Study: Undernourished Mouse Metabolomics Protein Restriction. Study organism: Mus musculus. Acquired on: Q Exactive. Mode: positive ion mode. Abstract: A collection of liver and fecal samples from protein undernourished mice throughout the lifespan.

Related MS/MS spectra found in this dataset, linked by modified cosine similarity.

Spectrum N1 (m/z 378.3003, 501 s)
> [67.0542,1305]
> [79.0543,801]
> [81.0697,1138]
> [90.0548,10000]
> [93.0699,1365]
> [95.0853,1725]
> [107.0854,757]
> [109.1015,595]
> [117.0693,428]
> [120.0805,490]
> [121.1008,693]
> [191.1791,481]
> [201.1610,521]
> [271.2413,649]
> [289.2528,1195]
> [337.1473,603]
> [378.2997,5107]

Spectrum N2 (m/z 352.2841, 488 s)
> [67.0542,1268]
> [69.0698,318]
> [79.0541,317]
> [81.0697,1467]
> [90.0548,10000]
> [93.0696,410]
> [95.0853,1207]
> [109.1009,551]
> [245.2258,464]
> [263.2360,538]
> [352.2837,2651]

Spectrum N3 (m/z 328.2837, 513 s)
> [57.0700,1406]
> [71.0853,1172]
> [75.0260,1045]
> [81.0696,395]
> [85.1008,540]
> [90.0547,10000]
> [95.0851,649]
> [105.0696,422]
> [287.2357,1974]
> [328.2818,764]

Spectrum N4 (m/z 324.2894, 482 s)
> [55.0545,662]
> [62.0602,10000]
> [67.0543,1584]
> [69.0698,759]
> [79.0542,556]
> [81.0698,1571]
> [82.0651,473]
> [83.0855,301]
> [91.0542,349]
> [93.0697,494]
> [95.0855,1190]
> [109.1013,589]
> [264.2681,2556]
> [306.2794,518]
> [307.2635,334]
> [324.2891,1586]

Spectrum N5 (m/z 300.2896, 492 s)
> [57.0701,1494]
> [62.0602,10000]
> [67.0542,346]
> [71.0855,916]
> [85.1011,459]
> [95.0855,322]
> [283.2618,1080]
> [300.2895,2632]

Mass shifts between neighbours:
N2 - N4: 27.9947 (+CO)
N1 - N2: 26.0162 (+C2H2)
N2 - N3: 24.0004 (+C2)
N4 - N5: 23.9999 (+C2)

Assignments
N2: C21H37NO3, seen as [M+H]+: FA 18:2 amide of alanine. The chain is known only by its carbons and double bonds.
N4: [M+H]+ of NAE 18:2, C20H37NO2.
N1: The ion is C23H40NO3+. Likely class: Carboxylic acids and derivatives.
N3: Tentative: Ala-C16:0 (C19H37NO3, [M+H]+), CCCCCCCCCCCCCCCC(=O)NC(C)C(=O)O, or a close isomer. Chain, branch and double-bond positions are not determined.
N5: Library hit: Palmitoylethanolamide; C18H37NO2; [M+H]+; OCCNC(=O)CCCCCCCCCCCCCCC. The spectrum does not place double bonds or branches. Compound class: Organic acids and derivatives > Carboximidic acids and derivatives.
